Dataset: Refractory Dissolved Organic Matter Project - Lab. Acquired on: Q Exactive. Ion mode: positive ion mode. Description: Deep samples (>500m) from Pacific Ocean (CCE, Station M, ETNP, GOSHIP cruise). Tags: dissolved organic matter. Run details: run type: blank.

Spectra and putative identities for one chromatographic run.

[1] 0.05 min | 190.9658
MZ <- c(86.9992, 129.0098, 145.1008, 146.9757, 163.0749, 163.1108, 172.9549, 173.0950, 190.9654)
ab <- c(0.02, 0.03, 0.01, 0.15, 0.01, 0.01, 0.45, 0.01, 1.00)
ion <- c(NA, NA, NA, "C6H5Cl2+", NA, NA, "C7H3Cl2O+", NA, "C7H5Cl2O2+ precursor")
Ion C7H5Cl2O2+, likely [M+H]+ of C7H4Cl2O2; structure open.
Structure candidates for C7H4Cl2O2 [M+H]+, most likely first: 2,4-Dichlorobenzoic acid, O=C(O)c1ccc(Cl)cc1Cl, p=0.22; 2,6-dichlorobenzoic acid, O=C(O)c1c(Cl)cccc1Cl, p=0.10; 2,5-dichlorobenzoic acid, O=C(O)c1cc(Cl)ccc1Cl, p=0.09; 3,4-dichlorobenzoic acid, O=C(O)c1ccc(Cl)c(Cl)c1, p=0.05; 2,3-dichlorobenzoic acid, O=C(O)c1cccc(Cl)c1Cl, p=0.05; something else, p=0.49

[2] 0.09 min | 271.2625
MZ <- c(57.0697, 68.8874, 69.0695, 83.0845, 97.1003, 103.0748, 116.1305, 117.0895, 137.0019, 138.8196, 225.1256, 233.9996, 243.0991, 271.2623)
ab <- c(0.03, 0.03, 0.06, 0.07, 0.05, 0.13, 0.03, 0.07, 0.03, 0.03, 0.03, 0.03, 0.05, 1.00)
ion <- c("C4H9+", NA, "C5H9+", "C6H11+", "C7H13+", "C5H11O2+", NA, "C6H13O2+", NA, NA, NA, NA, NA, "C17H35O2+ precursor")
Ion formula C17H35O2+; adduct and structure open.
Structure candidates for C17H34O2 [M+H]+, most likely first: Ethyl pentadecanoate, CCCCCCCCCCCCCCC(=O)OCC, p=0.13; Methyl hexadecanoate, CCCCCCCCCCCCCCCC(=O)OC, p=0.08; 2-hydroxyheptadecan-4-one, CCCCCCCCCCCCCC(=O)CC(C)O, p=0.05; something else, p=0.74

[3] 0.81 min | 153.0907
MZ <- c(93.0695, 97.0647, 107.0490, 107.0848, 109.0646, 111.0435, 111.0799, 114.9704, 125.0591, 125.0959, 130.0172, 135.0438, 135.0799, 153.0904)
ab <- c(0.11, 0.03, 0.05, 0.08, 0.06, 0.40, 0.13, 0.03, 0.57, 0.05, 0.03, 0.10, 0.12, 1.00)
ion <- c("C7H9+", "C6H9O+", "C7H7O+", "C8H11+", "C7H9O+", "C6H7O2+", "C7H11O+", NA, "C7H9O2+", "C8H13O+", NA, NA, "C9H11O+", "C9H13O2+ precursor")
Ion formula C9H13O2+; adduct and structure open.

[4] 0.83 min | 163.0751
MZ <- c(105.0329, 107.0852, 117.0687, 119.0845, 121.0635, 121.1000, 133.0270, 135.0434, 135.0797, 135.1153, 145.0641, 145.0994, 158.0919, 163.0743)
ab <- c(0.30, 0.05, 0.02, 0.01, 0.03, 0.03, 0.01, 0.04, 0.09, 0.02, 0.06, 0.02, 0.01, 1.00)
ion <- c("C7H5O+", "C8H11+", "C9H9+", NA, "C8H9O+", NA, "C8H5O2+", "C8H7O2+", "C9H11O+", NA, "C10H9O+", NA, NA, "C10H11O2+ precursor")
Ion formula C10H11O2+; adduct and structure open.
Structure candidates for C10H10O2 [M+H]+, most likely first: Allyl benzoate, C=CCOC(=O)c1ccccc1, p=0.12; Benzoylacetone, CC(=O)CC(=O)c1ccccc1, p=0.12; something else, p=0.76

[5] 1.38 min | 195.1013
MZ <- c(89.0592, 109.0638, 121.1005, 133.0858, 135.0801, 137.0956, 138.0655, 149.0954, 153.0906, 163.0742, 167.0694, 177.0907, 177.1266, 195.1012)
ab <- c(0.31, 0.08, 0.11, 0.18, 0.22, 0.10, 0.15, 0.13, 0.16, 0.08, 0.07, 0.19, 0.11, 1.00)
ion <- c(NA, "C7H9O+", "C9H13+", NA, "C9H11O+", "C9H13O+", NA, "C10H13O+", "C9H13O2+", "C10H11O2+", "C9H11O3+", "C11H13O2+", NA, "C11H15O3+ precursor")
Ion formula C11H15O3+; adduct and structure open.

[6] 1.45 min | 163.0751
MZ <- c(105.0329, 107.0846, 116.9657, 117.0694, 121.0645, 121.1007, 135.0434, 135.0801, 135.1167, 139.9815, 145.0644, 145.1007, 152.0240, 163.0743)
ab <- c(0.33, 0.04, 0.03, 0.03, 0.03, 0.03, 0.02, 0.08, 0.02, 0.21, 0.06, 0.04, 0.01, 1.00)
ion <- c("C7H5O+", "C8H11+", NA, "C9H9+", "C8H9O+", NA, "C8H7O2+", "C9H11O+", NA, NA, "C10H9O+", NA, NA, "C10H11O2+ precursor")
Ion formula C10H11O2+; adduct and structure open.
Structure candidates for C10H10O2 [M+H]+, most likely first: Allyl benzoate, C=CCOC(=O)c1ccccc1, p=0.29; Benzoylacetone, CC(=O)CC(=O)c1ccccc1, p=0.17; something else, p=0.54

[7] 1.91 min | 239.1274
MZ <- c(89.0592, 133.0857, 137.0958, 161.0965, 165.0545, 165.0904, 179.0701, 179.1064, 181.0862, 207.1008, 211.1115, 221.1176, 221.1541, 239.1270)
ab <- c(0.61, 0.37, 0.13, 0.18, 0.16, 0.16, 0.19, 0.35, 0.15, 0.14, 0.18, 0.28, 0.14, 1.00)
ion <- c("C4H9O2+", "C6H13O3+", "C9H13O+", NA, "C9H9O3+", "C10H13O2+", "C10H11O3+", "C11H15O2+", NA, "C12H15O3+", NA, NA, NA, "C13H19O4+ precursor")
Ion formula C13H19O4+; adduct and structure open.
Structure candidates for C13H18O4 [M+H]+, most likely first: COC(=O)CCC1(C)C2C=C(C(=O)O)CCC21, p=0.11; 9-Hydroxylarone, CCC(O)C=C(C)c1cc(OC)c(C)c(=O)o1, p=0.04; COC(=O)CCC12C=CC(O1)C(C)C(=O)C2C, p=0.04; something else, p=0.81

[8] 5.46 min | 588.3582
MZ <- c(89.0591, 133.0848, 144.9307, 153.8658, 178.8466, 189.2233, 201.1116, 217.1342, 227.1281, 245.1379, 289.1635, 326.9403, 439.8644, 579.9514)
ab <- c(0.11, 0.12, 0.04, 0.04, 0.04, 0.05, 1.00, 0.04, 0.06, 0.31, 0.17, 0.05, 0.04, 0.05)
ion <- c("C4H9O2+", "C6H13O3+", NA, NA, NA, NA, "C10H17O4+", NA, NA, "C12H21O5+", "C14H25O6+", NA, NA, NA)
Ion C26H54NO13+, likely [M+NH4]+ of C26H50O13; structure open. Likely class: Fatty Acyls.
Structure candidates for C26H50O13 [M+NH4]+, most likely first: O=C(CCCCCCC(=O)OCCOCCOCCOCCOCCO)OCCOCCOCCOCCO (in silico), p=0.19; something else, p=0.81

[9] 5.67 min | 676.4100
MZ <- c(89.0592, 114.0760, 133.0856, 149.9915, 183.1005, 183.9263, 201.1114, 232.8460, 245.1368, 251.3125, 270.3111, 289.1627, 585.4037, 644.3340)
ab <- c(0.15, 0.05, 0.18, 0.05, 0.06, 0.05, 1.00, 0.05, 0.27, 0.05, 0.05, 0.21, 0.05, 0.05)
ion <- c("C4H9O2+", NA, "C6H13O3+", NA, "C10H15O3+", NA, "C10H17O4+", NA, "C12H21O5+", NA, NA, "C14H25O6+", NA, NA)
Ion C30H62NO15+, likely [M+NH4]+ of C30H58O15; structure open.
Structure candidates for C30H58O15 [M+NH4]+, most likely first: O=C(O)CCCCCCC(=O)OCCOCCOCCOCCOCCOCCOCCOCCOCCOCCOCCO (in silico), p=0.21; something else, p=0.79

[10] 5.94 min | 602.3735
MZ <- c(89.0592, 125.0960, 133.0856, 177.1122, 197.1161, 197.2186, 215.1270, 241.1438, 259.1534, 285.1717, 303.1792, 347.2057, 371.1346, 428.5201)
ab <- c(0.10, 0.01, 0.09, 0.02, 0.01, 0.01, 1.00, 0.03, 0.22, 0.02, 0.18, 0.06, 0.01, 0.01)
ion <- c("C4H9O2+", NA, "C6H13O3+", NA, NA, NA, "C11H19O4+", NA, "C13H23O5+", NA, "C15H27O6+", NA, NA, NA)
Ion C27H56NO13+, likely [M+NH4]+ of C27H52O13; structure open.
Structure candidates for C27H52O13 [M+NH4]+, most likely first: O=C(O)CCCCCCCC(=O)OCCOCCOCCOCCOCCOCCOCCOCCOCCO (in silico), p=0.15; O=C(CCCCCCCC(=O)OCCOCCOCCOCCOCCO)OCCOCCOCCOCCO (in silico), p=0.07; something else, p=0.78

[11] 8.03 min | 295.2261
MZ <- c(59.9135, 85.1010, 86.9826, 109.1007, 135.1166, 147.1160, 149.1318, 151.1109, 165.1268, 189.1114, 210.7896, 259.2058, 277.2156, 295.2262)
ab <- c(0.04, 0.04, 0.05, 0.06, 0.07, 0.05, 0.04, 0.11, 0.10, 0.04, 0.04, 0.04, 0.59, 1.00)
ion <- c(NA, "C6H13+", NA, "C8H13+", "C10H15+", "C11H15+", "C11H17+", "C10H15O+", "C11H17O+", NA, NA, NA, "C18H29O2+", "C18H31O3+ precursor")
Ion formula C18H31O3+; adduct and structure open.

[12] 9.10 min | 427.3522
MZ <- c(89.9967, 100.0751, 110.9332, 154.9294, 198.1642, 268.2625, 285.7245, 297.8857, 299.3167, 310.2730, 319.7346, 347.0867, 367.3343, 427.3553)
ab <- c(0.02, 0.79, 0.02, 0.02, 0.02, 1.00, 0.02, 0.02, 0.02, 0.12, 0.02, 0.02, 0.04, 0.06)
ion <- c(NA, "C5H10NO+", NA, NA, NA, "C17H34NO+", NA, NA, NA, "C19H36NO2+", NA, NA, NA, "C24H47N2O4+ precursor")
Ion formula C24H47N2O4+; adduct and structure open.

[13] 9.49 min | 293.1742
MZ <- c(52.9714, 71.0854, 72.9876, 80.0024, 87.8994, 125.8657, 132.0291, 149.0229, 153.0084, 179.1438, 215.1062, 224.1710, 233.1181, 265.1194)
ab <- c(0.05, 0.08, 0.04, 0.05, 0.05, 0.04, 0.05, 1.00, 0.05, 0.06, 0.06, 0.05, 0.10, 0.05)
ion <- c(NA, "C5H11+", NA, NA, NA, NA, NA, "C8H5O3+", NA, NA, "C14H15O2+", NA, NA, NA)
Ion formula C17H25O4+; adduct and structure open. Likely class: Benzene and substituted derivatives.
Structure candidates for C17H24O4 [M+H]+, most likely first: monoisononyl phthalate, CC(C)CCCCCCOC(=O)c1ccccc1C(=O)O, p=0.16; 2-(3-methyloctan-4-yloxycarbonyl)benzoic acid, CCCCC(OC(=O)c1ccccc1C(=O)O)C(C)CC, p=0.10; 2-nonoxycarbonylbenzoic acid, CCCCCCCCCOC(=O)c1ccccc1C(=O)O, p=0.06; 2-(6-methyloctoxycarbonyl)benzoic acid, CCC(C)CCCCCOC(=O)c1ccccc1C(=O)O, p=0.05; 2-(4,6-dimethylheptoxycarbonyl)benzoic acid, CC(C)CC(C)CCCOC(=O)c1ccccc1C(=O)O, p=0.04; something else, p=0.59

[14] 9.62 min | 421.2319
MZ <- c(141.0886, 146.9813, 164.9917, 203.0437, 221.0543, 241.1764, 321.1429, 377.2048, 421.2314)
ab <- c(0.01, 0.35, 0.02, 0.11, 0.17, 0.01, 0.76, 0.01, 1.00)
ion <- c("C6H14NaO2+", "C2H5NaO4P+", "C2H7NaO5P+", "C6H13NaO4P+", "C6H15NaO5P+", "C12H26NaO3+", "C12H27NaO6P+", "C16H35NaO6P+", "C18H39NaO7P+ precursor")
Level 3: related to the [M+Na]+ ion of a known compound, CCCCOCCOP(=O)(OCCOCCCC)OCCOCCC(C)O, with -O (-15.9949 Da). Likely C18H39O7P, observed as [M+Na]+. Reads as one oxygen fewer (a deoxy form). The formula is firmer than the structure.

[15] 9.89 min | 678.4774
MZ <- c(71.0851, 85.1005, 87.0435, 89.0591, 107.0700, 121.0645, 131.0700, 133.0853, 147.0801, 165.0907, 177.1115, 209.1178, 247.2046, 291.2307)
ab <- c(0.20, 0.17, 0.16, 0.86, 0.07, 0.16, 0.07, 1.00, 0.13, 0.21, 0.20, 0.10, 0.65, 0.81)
ion <- c("C5H11+", "C6H13+", "C4H7O2+", "C4H9O2+", "C4H11O3+", "C8H9O+", "C6H11O3+", "C6H13O3+", "C10H11O+", "C10H13O2+", "C8H17O4+", NA, "C17H27O+", "C19H31O2+")
Ion formula C35H68NO11+; adduct and structure open.

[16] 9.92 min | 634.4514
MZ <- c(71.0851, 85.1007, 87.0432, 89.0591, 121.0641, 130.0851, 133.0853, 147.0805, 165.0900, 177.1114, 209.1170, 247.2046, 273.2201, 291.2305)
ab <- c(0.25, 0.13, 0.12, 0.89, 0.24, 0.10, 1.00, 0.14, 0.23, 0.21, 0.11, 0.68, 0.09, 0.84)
ion <- c("C5H11+", "C6H13+", "C4H7O2+", "C4H9O2+", "C8H9O+", NA, "C6H13O3+", "C10H11O+", "C10H13O2+", "C8H17O4+", "C12H17O3+", "C17H27O+", "C19H29O+", "C19H31O2+")
Ion formula C33H64NO10+; adduct and structure open.

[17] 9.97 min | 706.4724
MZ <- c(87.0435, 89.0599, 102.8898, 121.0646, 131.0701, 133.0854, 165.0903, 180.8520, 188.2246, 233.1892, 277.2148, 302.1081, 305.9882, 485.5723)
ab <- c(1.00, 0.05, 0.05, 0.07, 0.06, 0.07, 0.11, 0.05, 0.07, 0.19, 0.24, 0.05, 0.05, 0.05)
ion <- c("C4H7O2+", "C4H9O2+", NA, "C8H9O+", "C6H11O3+", "C6H13O3+", "C10H13O2+", NA, NA, "C16H25O+", "C18H29O2+", NA, NA, NA)
Ion C36H68NO12+, likely [M+NH4]+ of C36H64O12; structure open.
Structure candidates for C36H64O12 [M+NH4]+, most likely first: CCCCCCCCc1ccc(OCCOCCOCCOCCOCCOCCOCCOCCOCCOCCOC(C)=O)cc1, p=0.45; CCCCCCCCc1ccc(OCCOCCOCCOCCOCCOCCOCCOCCOCCOCCC(=O)OC)cc1, p=0.07; something else, p=0.48

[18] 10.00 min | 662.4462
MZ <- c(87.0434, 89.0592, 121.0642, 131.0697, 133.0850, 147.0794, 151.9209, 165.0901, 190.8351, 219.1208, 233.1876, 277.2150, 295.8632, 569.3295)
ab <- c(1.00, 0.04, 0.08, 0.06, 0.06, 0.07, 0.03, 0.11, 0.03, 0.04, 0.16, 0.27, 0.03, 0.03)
ion <- c("C4H7O2+", "C4H9O2+", "C8H9O+", "C6H11O3+", "C6H13O3+", "C10H11O+", NA, "C10H13O2+", NA, "C10H19O5+", NA, "C18H29O2+", NA, NA)
Ion C34H64NO11+, likely [M+NH4]+ of C34H60O11; structure open.
Structure candidates for C34H60O11 [M+NH4]+, most likely first: CCCCCCCCc1ccc(OCCOCCOCCOCCOCCOCCOCCOCCOCCOC(C)=O)cc1, p=0.48; CC(=O)OCCOCCOCCOCCOCCOCCOCCOCCOCCOc1ccc(C(C)(C)CC(C)(C)C)cc1 (in silico), p=0.05; something else, p=0.47

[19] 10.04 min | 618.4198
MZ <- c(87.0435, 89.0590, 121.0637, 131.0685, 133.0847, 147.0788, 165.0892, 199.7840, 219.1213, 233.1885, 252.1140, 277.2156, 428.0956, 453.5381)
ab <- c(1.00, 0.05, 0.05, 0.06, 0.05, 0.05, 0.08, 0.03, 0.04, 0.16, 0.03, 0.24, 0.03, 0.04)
ion <- c("C4H7O2+", "C4H9O2+", "C8H9O+", NA, "C6H13O3+", "C10H11O+", NA, NA, "C10H19O5+", "C16H25O+", NA, "C18H29O2+", NA, NA)
Ion C32H60NO10+, likely [M+NH4]+ of C32H56O10; structure open.
Structure candidates for C32H56O10 [M+NH4]+, most likely first: CCCCCCCCc1ccc(OCCOCCOCCOCCOCCOCCOCCOCCOC(C)=O)cc1, p=0.21; CC(=O)OCCOCCOCCOCCOCCOCCOCCOCCOc1ccc(C(C)(C)CC(C)(C)C)cc1 (in silico), p=0.05; something else, p=0.74

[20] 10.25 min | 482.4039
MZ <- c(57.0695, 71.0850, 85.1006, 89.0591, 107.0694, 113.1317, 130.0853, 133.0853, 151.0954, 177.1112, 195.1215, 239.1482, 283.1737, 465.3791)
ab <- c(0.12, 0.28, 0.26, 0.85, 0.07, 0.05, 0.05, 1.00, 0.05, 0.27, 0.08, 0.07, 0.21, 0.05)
ion <- c("C4H9+", "C5H11+", "C6H13+", NA, "C4H11O3+", "C8H17+", NA, NA, "C6H15O4+", NA, "C8H19O5+", "C10H23O6+", "C12H27O7+", NA)
Ion C25H56NO7+, likely [M+NH4]+ of C25H52O7; structure open.
Structure candidates for C25H52O7 [M+NH4]+, most likely first: CCCCCCCCCCCCCOCCOCCOCCOCCOCCOCCO, p=0.30; CC(C)CCCCCCCCCCOCCOCCOCCOCCOCCOCCO, p=0.11; something else, p=0.59

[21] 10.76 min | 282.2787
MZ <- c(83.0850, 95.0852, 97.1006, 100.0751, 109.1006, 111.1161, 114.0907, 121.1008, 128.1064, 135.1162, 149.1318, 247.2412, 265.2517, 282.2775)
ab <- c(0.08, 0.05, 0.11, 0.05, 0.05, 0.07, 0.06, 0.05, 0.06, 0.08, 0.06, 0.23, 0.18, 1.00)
ion <- c("C6H11+", "C7H11+", "C7H13+", "C5H10NO+", "C8H13+", "C8H15+", "C6H12NO+", "C9H13+", "C7H14NO+", "C10H15+", "C11H17+", "C18H31+", "C18H33O+", "C18H36NO+ precursor")
[M+H]+ of FA 18:1 amide, C18H35NO; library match, given at the level the spectrum supports. The chain is known only by its carbons and double bonds.

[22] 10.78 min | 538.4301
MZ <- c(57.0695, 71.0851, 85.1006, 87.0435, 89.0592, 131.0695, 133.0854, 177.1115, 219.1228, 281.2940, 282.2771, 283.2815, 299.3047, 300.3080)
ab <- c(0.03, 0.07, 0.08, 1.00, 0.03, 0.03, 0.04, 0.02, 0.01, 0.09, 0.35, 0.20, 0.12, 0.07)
ion <- c(NA, "C5H11+", "C6H13+", "C4H7O2+", NA, NA, NA, NA, NA, NA, "C18H36NO+", NA, NA, NA)
Ion formula C28H60NO8+; adduct and structure open.

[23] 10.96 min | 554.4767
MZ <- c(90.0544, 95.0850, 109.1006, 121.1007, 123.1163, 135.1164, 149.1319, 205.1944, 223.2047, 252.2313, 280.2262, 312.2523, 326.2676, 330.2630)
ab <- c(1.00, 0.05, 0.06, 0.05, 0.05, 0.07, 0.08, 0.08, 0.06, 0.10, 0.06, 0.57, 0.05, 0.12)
ion <- c("C3H8NO2+", "C7H11+", "C8H13+", "C9H13+", "C9H15+", "C10H15+", "C11H17+", "C15H25+", "C15H27O+", "C16H30NO+", "C17H30NO2+", "C18H34NO3+", "C19H36NO3+", "C18H36NO4+")
Ion formula C33H64NO5+; adduct and structure open.

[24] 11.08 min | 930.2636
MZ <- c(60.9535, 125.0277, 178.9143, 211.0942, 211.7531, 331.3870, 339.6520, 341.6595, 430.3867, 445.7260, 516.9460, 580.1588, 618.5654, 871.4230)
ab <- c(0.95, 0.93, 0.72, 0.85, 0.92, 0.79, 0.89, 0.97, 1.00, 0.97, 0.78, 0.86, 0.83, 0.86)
No annotation.

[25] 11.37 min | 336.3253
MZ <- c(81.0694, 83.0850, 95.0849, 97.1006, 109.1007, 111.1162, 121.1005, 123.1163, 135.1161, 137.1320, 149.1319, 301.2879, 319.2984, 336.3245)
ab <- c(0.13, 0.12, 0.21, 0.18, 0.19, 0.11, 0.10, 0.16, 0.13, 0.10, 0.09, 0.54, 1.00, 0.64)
ion <- c("C6H9+", "C6H11+", "C7H11+", "C7H13+", "C8H13+", "C8H15+", "C9H13+", "C9H15+", "C10H15+", "C10H17+", "C11H17+", "C22H37+", "C22H39O+", "C22H42NO+ precursor")
Ion formula C22H42NO+; adduct and structure open.

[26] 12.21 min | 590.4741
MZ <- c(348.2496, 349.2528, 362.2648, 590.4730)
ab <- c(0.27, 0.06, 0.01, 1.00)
ion <- c("C19H35NNaO3+", NA, NA, "C34H65NNaO5+ precursor")
Ion C34H65NNaO5+, likely [M+Na]+ of C34H65NO5; structure open.
Structure candidates for C34H65NO5 [M+Na]+, most likely first: CC(C)CCCCCCCCCCCC(=O)OC(CCCCCCCCCCCC(C)C)CC(=O)NCC(=O)O, p=0.30; NAGly 15:0/17:0, CCCCCCCCCCCCCCC(=O)OC(CCCCCCCC)CCCCCCCC(=O)NCC(=O)O, p=0.19; CCCCCCCCCCCCCCC(CC(=O)NCC(=O)O)OC(=O)CCCCCCCCCCCC(C)C, p=0.06; something else, p=0.45

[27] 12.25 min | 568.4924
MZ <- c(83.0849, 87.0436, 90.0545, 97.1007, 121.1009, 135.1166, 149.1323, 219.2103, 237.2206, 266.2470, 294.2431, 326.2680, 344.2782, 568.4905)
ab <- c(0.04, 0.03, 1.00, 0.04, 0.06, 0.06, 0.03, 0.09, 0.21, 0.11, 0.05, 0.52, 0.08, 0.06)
ion <- c(NA, NA, "C3H8NO2+", "C7H13+", "C9H13+", "C10H15+", NA, "C16H27+", "C16H29O+", "C17H32NO+", NA, "C19H36NO3+", "C19H38NO4+", "C34H66NO5+ precursor")
Ion formula C34H66NO5+; adduct and structure open. Likely class: Carboxylic acids and derivatives.
